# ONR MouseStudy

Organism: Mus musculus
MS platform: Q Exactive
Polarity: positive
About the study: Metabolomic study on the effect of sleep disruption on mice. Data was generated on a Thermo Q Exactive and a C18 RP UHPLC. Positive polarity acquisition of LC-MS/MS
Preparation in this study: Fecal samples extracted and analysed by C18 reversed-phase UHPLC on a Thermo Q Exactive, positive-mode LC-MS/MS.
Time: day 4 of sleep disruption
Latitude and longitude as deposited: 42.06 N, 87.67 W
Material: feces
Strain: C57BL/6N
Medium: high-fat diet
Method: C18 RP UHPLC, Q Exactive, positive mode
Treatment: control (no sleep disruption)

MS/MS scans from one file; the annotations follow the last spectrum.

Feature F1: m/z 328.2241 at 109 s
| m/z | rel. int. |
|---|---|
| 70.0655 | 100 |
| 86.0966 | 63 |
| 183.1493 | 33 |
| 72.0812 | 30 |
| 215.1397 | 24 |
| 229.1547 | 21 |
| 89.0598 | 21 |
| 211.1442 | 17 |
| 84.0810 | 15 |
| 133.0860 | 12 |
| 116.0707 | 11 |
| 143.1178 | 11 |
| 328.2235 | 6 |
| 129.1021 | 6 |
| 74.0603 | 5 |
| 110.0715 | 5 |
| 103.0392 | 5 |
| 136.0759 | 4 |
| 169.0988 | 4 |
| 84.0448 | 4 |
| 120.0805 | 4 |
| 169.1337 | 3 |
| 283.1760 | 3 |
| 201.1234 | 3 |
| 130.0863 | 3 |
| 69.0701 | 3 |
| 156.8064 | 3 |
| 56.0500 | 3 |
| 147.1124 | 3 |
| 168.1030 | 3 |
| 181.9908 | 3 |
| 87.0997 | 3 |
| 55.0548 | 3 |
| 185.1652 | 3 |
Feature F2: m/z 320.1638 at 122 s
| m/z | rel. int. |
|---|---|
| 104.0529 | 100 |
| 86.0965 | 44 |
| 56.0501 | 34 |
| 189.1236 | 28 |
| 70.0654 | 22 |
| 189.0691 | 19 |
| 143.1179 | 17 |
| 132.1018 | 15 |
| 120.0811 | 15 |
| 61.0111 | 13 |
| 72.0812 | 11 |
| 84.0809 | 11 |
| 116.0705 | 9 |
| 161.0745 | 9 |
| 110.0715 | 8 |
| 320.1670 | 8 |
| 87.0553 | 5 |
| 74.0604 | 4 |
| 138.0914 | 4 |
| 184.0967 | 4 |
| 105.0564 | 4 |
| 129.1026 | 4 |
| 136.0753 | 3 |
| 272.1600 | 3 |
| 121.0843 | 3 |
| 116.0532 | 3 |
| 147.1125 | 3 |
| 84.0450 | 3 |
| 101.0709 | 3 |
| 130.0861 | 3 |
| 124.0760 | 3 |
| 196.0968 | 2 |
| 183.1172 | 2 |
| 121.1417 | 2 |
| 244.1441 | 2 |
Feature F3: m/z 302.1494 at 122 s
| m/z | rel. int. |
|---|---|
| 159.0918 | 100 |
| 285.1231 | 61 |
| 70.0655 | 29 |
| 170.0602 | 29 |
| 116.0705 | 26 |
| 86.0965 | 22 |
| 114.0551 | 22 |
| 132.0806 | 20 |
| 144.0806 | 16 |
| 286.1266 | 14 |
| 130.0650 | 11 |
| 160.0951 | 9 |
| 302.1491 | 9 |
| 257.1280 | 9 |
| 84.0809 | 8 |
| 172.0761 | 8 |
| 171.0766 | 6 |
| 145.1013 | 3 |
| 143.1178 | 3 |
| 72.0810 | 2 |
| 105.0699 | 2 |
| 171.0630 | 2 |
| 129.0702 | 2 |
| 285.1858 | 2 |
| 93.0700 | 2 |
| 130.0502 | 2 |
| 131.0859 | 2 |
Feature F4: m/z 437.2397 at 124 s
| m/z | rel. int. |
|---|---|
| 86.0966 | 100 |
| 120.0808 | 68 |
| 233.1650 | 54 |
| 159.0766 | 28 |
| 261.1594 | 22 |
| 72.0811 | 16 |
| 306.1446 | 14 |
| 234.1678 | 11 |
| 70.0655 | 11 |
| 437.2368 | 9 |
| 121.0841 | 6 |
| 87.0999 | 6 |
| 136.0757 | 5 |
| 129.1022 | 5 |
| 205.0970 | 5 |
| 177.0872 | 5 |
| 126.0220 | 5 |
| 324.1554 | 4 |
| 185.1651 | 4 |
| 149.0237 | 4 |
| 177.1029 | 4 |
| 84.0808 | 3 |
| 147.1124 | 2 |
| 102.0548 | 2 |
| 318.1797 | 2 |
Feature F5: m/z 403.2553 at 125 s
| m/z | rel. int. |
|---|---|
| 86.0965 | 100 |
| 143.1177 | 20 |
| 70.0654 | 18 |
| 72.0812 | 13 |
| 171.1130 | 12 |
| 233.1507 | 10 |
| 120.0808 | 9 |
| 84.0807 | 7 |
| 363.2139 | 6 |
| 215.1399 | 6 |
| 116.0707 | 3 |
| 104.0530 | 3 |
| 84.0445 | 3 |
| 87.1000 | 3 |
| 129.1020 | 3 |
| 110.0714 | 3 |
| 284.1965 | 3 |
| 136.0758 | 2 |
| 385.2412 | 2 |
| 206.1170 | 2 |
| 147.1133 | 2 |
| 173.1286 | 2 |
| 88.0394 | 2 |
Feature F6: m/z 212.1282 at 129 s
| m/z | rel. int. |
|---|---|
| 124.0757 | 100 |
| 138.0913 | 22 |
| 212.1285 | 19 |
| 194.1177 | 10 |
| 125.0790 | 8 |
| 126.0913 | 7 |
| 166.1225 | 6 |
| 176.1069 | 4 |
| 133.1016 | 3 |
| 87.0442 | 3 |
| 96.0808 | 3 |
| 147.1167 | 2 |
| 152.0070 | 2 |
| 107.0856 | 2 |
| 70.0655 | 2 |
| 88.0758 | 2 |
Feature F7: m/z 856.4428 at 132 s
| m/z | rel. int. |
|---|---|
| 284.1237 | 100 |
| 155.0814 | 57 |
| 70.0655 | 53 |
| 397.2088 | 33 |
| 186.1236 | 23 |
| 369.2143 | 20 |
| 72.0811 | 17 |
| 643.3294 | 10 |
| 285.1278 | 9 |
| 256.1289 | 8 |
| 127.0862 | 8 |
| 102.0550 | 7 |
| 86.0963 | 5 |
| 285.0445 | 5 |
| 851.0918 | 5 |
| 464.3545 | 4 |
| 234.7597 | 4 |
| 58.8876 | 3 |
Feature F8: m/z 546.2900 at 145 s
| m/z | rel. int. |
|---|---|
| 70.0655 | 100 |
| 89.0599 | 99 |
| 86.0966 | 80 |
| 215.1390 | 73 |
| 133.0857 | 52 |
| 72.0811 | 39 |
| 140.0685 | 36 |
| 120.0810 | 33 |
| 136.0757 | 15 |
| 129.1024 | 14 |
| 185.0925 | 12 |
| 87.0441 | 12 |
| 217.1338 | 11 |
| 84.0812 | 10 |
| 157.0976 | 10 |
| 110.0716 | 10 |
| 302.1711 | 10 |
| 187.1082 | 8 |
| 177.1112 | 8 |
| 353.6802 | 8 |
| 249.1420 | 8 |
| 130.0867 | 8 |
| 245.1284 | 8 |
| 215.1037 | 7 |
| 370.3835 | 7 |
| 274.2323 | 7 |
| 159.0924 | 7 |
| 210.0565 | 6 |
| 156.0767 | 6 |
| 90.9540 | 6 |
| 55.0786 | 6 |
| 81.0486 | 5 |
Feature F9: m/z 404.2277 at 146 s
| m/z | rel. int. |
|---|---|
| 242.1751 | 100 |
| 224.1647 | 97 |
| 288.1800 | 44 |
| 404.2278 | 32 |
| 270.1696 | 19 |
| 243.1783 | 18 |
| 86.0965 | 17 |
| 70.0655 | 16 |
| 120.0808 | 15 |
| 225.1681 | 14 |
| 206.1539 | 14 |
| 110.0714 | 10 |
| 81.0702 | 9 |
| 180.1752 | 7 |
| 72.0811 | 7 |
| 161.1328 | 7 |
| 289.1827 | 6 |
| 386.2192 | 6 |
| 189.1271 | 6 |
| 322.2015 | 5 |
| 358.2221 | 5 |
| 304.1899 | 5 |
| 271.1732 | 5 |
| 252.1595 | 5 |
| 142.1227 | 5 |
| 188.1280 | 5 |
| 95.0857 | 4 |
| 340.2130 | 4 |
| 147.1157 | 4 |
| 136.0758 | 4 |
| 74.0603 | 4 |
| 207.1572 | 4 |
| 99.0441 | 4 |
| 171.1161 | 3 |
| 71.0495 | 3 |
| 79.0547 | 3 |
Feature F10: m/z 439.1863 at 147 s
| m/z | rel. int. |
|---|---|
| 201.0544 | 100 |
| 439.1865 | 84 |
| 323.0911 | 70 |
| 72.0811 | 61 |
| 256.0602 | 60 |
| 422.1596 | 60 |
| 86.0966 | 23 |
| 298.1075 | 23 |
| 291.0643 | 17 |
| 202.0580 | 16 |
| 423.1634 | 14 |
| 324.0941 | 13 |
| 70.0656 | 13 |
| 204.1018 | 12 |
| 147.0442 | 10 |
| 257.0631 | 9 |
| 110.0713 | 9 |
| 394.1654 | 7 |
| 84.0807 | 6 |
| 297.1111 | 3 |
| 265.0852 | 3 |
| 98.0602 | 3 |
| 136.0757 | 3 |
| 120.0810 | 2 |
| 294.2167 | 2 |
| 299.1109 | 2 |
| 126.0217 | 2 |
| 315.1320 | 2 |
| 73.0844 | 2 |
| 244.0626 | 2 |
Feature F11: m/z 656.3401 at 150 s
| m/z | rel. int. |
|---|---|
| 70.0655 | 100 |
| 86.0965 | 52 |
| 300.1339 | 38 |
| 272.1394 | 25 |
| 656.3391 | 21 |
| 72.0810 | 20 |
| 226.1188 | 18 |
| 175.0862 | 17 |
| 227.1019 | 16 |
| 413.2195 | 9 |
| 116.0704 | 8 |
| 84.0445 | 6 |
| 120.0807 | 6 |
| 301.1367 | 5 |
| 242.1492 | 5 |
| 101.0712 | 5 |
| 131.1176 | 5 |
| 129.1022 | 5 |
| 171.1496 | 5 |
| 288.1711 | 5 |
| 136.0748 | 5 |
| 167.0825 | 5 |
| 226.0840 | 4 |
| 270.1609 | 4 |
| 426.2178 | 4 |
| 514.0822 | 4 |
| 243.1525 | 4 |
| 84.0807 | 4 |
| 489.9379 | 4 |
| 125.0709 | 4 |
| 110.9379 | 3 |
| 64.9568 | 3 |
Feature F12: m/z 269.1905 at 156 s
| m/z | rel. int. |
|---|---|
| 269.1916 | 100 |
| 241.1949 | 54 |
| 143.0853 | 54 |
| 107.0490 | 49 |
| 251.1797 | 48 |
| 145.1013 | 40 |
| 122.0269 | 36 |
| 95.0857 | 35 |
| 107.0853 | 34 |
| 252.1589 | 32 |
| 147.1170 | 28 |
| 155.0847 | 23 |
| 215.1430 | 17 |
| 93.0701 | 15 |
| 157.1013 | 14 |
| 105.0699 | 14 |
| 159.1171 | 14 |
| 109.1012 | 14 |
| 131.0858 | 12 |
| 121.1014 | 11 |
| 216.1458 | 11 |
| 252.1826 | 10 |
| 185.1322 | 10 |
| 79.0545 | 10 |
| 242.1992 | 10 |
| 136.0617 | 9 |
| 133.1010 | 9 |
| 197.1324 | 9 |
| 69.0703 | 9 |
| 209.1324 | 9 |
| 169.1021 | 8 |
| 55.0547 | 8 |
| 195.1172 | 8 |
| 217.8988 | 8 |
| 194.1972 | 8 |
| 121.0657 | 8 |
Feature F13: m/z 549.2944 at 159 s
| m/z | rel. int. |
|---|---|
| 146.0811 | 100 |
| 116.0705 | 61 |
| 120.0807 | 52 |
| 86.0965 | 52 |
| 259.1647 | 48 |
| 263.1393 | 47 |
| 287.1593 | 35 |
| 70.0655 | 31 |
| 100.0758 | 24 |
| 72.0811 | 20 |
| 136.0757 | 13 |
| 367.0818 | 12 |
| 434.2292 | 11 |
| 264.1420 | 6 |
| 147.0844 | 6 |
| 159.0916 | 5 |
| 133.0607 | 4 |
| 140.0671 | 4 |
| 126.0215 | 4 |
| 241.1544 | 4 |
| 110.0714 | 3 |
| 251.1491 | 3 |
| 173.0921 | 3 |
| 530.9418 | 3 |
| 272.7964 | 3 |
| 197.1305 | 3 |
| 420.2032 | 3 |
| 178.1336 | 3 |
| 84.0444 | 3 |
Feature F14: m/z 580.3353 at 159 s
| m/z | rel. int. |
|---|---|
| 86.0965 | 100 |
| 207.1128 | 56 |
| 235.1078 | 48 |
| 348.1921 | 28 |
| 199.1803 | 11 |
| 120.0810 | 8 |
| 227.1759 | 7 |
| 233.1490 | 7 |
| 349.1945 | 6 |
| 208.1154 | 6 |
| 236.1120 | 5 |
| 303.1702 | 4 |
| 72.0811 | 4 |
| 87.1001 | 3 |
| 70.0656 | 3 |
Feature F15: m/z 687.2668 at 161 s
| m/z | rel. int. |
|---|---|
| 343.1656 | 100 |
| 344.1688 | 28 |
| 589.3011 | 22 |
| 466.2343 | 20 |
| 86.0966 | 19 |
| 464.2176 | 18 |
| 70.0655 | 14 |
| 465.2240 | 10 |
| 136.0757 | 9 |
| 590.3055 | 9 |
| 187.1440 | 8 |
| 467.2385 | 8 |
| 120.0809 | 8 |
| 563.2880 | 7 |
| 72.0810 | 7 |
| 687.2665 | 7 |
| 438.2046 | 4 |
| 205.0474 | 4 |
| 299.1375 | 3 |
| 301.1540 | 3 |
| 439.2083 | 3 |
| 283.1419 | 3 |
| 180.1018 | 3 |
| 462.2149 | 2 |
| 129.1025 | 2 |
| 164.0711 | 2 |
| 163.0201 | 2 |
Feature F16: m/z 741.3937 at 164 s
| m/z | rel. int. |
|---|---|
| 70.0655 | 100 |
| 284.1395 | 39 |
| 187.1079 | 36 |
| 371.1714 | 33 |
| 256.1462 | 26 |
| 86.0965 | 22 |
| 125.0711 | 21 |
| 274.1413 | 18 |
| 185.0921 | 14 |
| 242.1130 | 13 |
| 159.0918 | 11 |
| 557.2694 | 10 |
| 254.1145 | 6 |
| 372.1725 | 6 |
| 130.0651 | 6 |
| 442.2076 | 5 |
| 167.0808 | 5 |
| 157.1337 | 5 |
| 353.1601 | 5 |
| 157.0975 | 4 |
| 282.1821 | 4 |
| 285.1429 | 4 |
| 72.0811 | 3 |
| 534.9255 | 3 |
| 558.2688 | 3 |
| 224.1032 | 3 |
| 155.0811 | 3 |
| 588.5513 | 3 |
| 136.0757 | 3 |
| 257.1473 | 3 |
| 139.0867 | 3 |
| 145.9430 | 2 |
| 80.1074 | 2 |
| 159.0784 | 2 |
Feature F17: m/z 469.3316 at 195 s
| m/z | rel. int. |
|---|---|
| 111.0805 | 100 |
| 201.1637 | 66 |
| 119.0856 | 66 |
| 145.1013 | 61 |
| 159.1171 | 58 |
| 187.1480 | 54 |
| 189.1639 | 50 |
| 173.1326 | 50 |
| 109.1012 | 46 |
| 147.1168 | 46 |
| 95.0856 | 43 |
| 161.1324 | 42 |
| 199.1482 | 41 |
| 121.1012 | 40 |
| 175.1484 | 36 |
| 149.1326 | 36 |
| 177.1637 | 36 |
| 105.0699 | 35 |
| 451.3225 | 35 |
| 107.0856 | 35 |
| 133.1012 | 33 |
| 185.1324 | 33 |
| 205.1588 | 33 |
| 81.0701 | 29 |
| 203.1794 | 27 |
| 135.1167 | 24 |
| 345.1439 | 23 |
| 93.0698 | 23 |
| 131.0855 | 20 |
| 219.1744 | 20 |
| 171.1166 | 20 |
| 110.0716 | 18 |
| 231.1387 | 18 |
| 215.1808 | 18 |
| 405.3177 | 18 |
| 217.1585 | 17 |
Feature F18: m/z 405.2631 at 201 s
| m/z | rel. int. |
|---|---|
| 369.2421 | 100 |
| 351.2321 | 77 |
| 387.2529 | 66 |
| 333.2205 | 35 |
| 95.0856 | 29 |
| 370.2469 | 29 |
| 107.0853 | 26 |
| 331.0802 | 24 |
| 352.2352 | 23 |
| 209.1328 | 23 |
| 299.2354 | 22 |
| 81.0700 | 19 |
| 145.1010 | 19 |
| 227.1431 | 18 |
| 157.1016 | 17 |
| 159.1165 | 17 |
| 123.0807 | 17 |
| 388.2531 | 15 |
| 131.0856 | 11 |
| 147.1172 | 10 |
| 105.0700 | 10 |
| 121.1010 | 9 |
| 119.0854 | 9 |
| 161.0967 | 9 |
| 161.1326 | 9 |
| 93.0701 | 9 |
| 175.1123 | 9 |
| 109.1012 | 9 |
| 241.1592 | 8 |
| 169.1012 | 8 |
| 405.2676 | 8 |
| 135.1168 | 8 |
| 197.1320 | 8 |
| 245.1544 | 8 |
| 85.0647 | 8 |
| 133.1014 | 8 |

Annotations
F1 (328.2241): Ion C16H30N3O4+, likely [M+H]+ of C16H29N3O4; structure open.
Fragment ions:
  328.2235 = precursor
  229.1547 = C11H21N2O3+
  215.1397 = C10H19N2O3+
  211.1442 = C11H19N2O2+
  183.1493 = C10H19N2O+
  143.1178 = C7H15N2O+
  136.0759 = C8H10NO+
  129.1021 = C6H13N2O+
  116.0707 = C5H10NO2+
  110.0715 = C5H8N3+
  103.0392 = C4H7O3+
  86.0966 = C5H12N+
  84.0810 = C5H10N+
  74.0603 = C3H8NO+
  72.0812 = C4H10N+
  70.0655 = C4H8N+
F2 (320.1638): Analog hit: met-val | CSCCC(N)C(=O)NC(C(=O)O)C(C)C | [M+H]+ | delta +71.0371 | +C3H5NO. (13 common, 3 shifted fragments) Likely C13H25N3O4S, observed as [M+H]+. The formula is firmer than the structure.
Fragment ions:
  320.1670 = precursor
  272.1600 = C12H22N3O4+
  189.1236 = C8H17N2O3+
  184.0967 = C9H14NO3+
  143.1179 = C7H15N2O+
  138.0914 = C8H12NO+
  136.0753 = C8H10NO+
  129.1026 = C6H13N2O+
  120.0811 = C8H10N+
  116.0705 = C5H10NO2+
  110.0715 = C5H8N3+
  104.0529 = C4H10NS+
  86.0965 = C5H12N+
  84.0809 = C5H10N+
  84.0450 = C4H6NO+
  74.0604 = C3H8NO+
  72.0812 = C4H10N+
  70.0654 = C4H8N+
  61.0111 = C2H5S+
  56.0501 = C3H6N+
F3 (302.1494): Level 3: C16H19N3O3 | [M+H]+ | trp-pro or isomer | NC(Cc1c[nH]c2ccccc12)C(=O)N1CCCC1C(=O)O.
Fragment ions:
  302.1491 = precursor
  285.1231 = C16H17N2O3+
  257.1280 = C15H17N2O2+
  170.0602 = C11H8NO+
  159.0918 = C10H11N2+
  144.0806 = C10H10N+
  132.0806 = C9H10N+
F4 (437.2397): Ion C21H33N4O6+, likely [M+H]+ of C21H32N4O6; structure open. Class: Polypeptides.
Chance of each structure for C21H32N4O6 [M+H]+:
  CC(C)CC(NC(=O)C(N)Cc1ccccc1)C(=O)NC(C)C(=O)NC(CO)C(=O)O (in silico): 13%
  CCC(C)C(NC(=O)C(N)Cc1ccccc1)C(=O)NC(C)C(=O)NC(CO)C(=O)O (in silico): 4%
  something else: 83%
Fragment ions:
  437.2368 = precursor
  324.1554 = C15H22N3O5+
  306.1446 = C15H20N3O4+
  261.1594 = C15H21N2O2+
  233.1650 = C14H21N2O+
  205.0970 = C11H13N2O2+
  185.1651 = C10H21N2O+
  177.0872 = C6H13N2O4+
  159.0766 = C6H11N2O3+
  149.0237 = C8H5O3+
  136.0757 = C8H10NO+
  129.1022 = C6H13N2O+
  120.0808 = C8H10N+
  86.0966 = C5H12N+
  72.0811 = C4H10N+
  70.0655 = C4H8N+
F5 (403.2553): Ion C18H35N4O6+, likely [M+H]+ of C18H34N4O6; structure open. Class: Polypeptides.
Fragment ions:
  233.1507 = C10H21N2O4+
  215.1399 = C10H19N2O3+
  171.1130 = C8H15N2O2+
  143.1177 = C7H15N2O+
  120.0808 = C8H10N+
  86.0965 = C5H12N+
  84.0807 = C5H10N+
  72.0812 = C4H10N+
  70.0654 = C4H8N+
F6 (212.1282): Composition C11H18NO3+; not identified further. Confidence 1.00.
Fragment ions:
  212.1285 = precursor
  194.1177 = C11H16NO2+
  176.1069 = C11H14NO+
  166.1225 = C10H16NO+
  138.0913 = C8H12NO+
  126.0913 = C7H12NO+
  124.0757 = C7H10NO+
F7 (856.4428): Ion C37H62N9O14+, likely [M+H]+ of C37H61N9O14; structure open. Confidence 0.95.
Fragment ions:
  284.1237 = C12H18N3O5+
  256.1289 = C11H18N3O4+
  186.1236 = C8H16N3O2+
  155.0814 = C7H11N2O2+
  127.0862 = C6H11N2O+
  102.0550 = C4H8NO2+
  86.0963 = C5H12N+
  72.0811 = C4H10N+
  70.0655 = C4H8N+
F8 (546.2900): Ion C27H40N5O7+, likely [M+H]+ of C27H39N5O7; structure open. Class: Polypeptides. Confidence 0.93.
Chance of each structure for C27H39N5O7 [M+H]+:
  CC(C)C(NC(=O)C1CCCN1C(=O)C(CO)NC(=O)C1CCCN1C(=O)C(N)Cc1ccccc1)C(=O)O (in silico): 22%
  something else: 78%
Fragment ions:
  302.1711 = C13H24N3O5+
  245.1284 = C14H17N2O2+
  217.1338 = C13H17N2O+
  215.1390 = C10H19N2O3+
  215.1037 = C9H15N2O4+
  187.1082 = C8H15N2O3+
  185.0925 = C8H13N2O3+
  159.0924 = C10H11N2+
  157.0976 = C7H13N2O2+
  156.0767 = C6H10N3O2+
  140.0685 = C5H8N4O+•
  136.0757 = C8H10NO+
  130.0867 = C6H12NO2+
  129.1024 = C6H13N2O+
  120.0810 = C8H10N+
  110.0716 = C5H8N3+
  87.0441 = C4H7O2+
  86.0966 = C5H12N+
  84.0812 = C5H10N+
  72.0811 = C4H10N+
  70.0655 = C4H8N+
F9 (404.2277): Ion C19H34NO8+, likely [M+H]+ of C19H33NO8; structure open. Confidence 0.84.
Fragment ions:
  404.2278 = precursor
  386.2192 = C19H32NO7+
  358.2221 = C18H32NO6+
  340.2130 = C18H30NO5+
  322.2015 = C18H28NO4+
  304.1899 = C18H26NO3+
  288.1800 = C14H26NO5+
  270.1696 = C14H24NO4+
  252.1595 = C14H22NO3+
  242.1751 = C13H24NO3+
  224.1647 = C13H22NO2+
  206.1539 = C13H20NO+
  189.1271 = C13H17O+
  188.1280 = C9H18NO3+
  180.1752 = C12H22N+
  161.1328 = C12H17+
  142.1227 = C8H16NO+
  120.0808 = C8H10N+
  95.0857 = C7H11+
  86.0965 = C5H12N+
  81.0702 = C6H9+
  72.0811 = C4H10N+
  70.0655 = C4H8N+
F10 (439.1863): Tentative composition C24H27N2O6+. Confidence 0.88.
Fragment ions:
  439.1865 = precursor
  422.1596 = C24H24NO6+
  394.1654 = C23H24NO5+
  323.0911 = C19H15O5+
  298.1075 = C17H16NO4+
  291.0643 = C18H11O4+
  256.0602 = C14H10NO4+
  204.1018 = C12H14NO2+
  201.0544 = C12H9O3+
  147.0442 = C9H7O2+
  86.0966 = C5H12N+
  84.0807 = C5H10N+
  72.0811 = C4H10N+
  70.0656 = C4H8N+
F11 (656.3401): Ion C32H46N7O8+, likely [M+H]+ of C32H45N7O8; structure open. Class: Polypeptides. Confidence 0.93.
Chance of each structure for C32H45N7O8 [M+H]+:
  CC(C)CC(NC(=O)C(Cc1c[nH]c2ccc(O)cc12)NC(=O)C1CCCN1)C(=O)NC(CCC(N)=O)C(=O)N1CCCC1C(=O)O (in silico): 11%
  CCC(C)C(NC(=O)C(Cc1c[nH]c2ccc(O)cc12)NC(=O)C1CCCN1)C(=O)NC(CCC(N)=O)C(=O)N1CCCC1C(=O)O (in silico): 3%
  something else: 86%
Fragment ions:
  656.3391 = precursor
  300.1339 = C16H18N3O3+
  288.1711 = C16H22N3O2+
  272.1394 = C15H18N3O2+
  270.1609 = C16H20N3O+
  242.1492 = C11H20N3O3+
  227.1019 = C10H15N2O4+
  226.1188 = C10H16N3O3+
  226.0840 = C10H8N7+
  175.0862 = C10H11N2O+
  171.1496 = C9H19N2O+
  167.0825 = C8H11N2O2+
  131.1176 = C6H15N2O+
  129.1022 = C6H13N2O+
  120.0807 = C8H10N+
  116.0704 = C5H10NO2+
  101.0712 = C4H9N2O+
  86.0965 = C5H12N+
  84.0445 = C4H6NO+
  72.0810 = C4H10N+
  70.0655 = C4H8N+
F12 (269.1905): The ion is best explained as C19H25O+.
Fragment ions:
  269.1916 = precursor
  251.1797 = C19H23+
  241.1949 = C18H25+
  215.1430 = C15H19O+
  209.1324 = C16H17+
  197.1324 = C15H17+
  195.1172 = C15H15+
  185.1322 = C14H17+
  169.1021 = C13H13+
  159.1171 = C12H15+
  157.1013 = C12H13+
  155.0847 = C12H11+
  147.1170 = C11H15+
  145.1013 = C11H13+
  143.0853 = C11H11+
  133.1010 = C10H13+
  131.0858 = C10H11+
  121.1014 = C9H13+
  121.0657 = C8H9O+
  109.1012 = C8H13+
  107.0853 = C8H11+
  107.0490 = C7H7O+
  105.0699 = C8H9+
  95.0857 = C7H11+
  93.0701 = C7H9+
  79.0545 = C6H7+
  69.0703 = C5H9+
  55.0547 = C4H7+
F13 (549.2944): Ion C27H41N4O8+, likely [M+H]+ of C27H40N4O8; structure open. Confidence 0.95.
Fragment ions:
  434.2292 = C22H32N3O6+
  287.1593 = C13H23N2O5+
  263.1393 = C14H19N2O3+
  259.1647 = C12H23N2O4+
  159.0916 = C10H11N2+
  146.0811 = C6H12NO3+
  136.0757 = C8H10NO+
  120.0807 = C8H10N+
  116.0705 = C5H10NO2+
  100.0758 = C5H10NO+
  86.0965 = C5H12N+
  72.0811 = C4H10N+
  70.0655 = C4H8N+
F14 (580.3353): Ion C28H46N5O8+, likely [M+H]+ of C28H45N5O8; structure open. Confidence 0.95.
Fragment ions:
  348.1921 = C18H26N3O4+
  235.1078 = C12H15N2O3+
  233.1490 = C10H21N2O4+
  227.1759 = C12H23N2O2+
  207.1128 = C11H15N2O2+
  199.1803 = C11H23N2O+
  120.0810 = C8H10N+
  86.0965 = C5H12N+
F15 (687.2668): Level 4: C26H48N4O13PS+.
Fragment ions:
  687.2665 = precursor
  589.3011 = C26H46N4O9P+
  187.1440 = C9H19N2O2+
  136.0757 = C8H10NO+
  120.0809 = C8H10N+
  86.0966 = C5H12N+
  72.0810 = C4H10N+
  70.0655 = C4H8N+
F16 (741.3937): Ion C36H53N8O9+, likely [M+H]+ of C36H52N8O9; structure open. Class: Polypeptides.
Fragment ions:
  284.1395 = C16H18N3O2+
  256.1462 = C17H20O2+•
  242.1130 = C10H16N3O4+
  187.1079 = C8H15N2O3+
  185.0921 = C8H13N2O3+
  167.0808 = C8H11N2O2+
  159.0918 = C10H11N2+
  157.1337 = C8H17N2O+
  157.0975 = C7H13N2O2+
  130.0651 = C9H8N+
  125.0711 = C6H9N2O+
  86.0965 = C5H12N+
  70.0655 = C4H8N+
F17 (469.3316): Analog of Betulonic acid (C=C(C)C1CCC2(C(=O)O)CCC3(C)C(CCC4C5(C)CCC(=O)C(C)(C)C5CCC43C)C12); mass difference +13.9793, +O -H2. 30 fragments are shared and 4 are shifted. Ion C30H45O4+, neutral C30H44O4. The scaffold is a hypothesis.
Fragment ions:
  451.3225 = C30H43O3+
  405.3177 = C29H41O+
  217.1585 = C15H21O+
  215.1808 = C16H23+
  205.1588 = C14H21O+
  203.1794 = C15H23+
  201.1637 = C15H21+
  189.1639 = C14H21+
  187.1480 = C14H19+
  185.1324 = C14H17+
  177.1637 = C13H21+
  175.1484 = C13H19+
  173.1326 = C13H17+
  171.1166 = C13H15+
  161.1324 = C12H17+
  159.1171 = C12H15+
  149.1326 = C11H17+
  147.1168 = C11H15+
  145.1013 = C11H13+
  135.1167 = C10H15+
  133.1012 = C10H13+
  131.0855 = C10H11+
  121.1012 = C9H13+
  119.0856 = C9H11+
  109.1012 = C8H13+
  107.0856 = C8H11+
  105.0699 = C8H9+
  95.0856 = C7H11+
  93.0698 = C7H9+
  81.0701 = C6H9+
F18 (405.2631): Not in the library, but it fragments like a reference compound (CC(CCC(=O)O)C1CCC2C3C(=O)CC4CC(=O)CCC4(C)C3CCC12C) offset by +15.9949 = +O. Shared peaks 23, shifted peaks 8. That gives C24H36O5 ([M+H]+). The scaffold is a hypothesis.
Fragment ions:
  405.2676 = precursor
  387.2529 = C24H35O4+
  369.2421 = C24H33O3+
  351.2321 = C24H31O2+
  333.2205 = C24H29O+
  245.1544 = C16H21O2+
  241.1592 = C17H21O+
  227.1431 = C16H19O+
  197.1320 = C15H17+
  175.1123 = C12H15O+
  169.1012 = C13H13+
  161.0967 = C11H13O+
  159.1165 = C12H15+
  157.1016 = C12H13+
  147.1172 = C11H15+
  145.1010 = C11H13+
  135.1168 = C10H15+
  133.1014 = C10H13+
  131.0856 = C10H11+
  123.0807 = C8H11O+
  121.1010 = C9H13+
  119.0854 = C9H11+
  109.1012 = C8H13+
  107.0853 = C8H11+
  105.0700 = C8H9+
  95.0856 = C7H11+
  93.0701 = C7H9+
  81.0700 = C6H9+
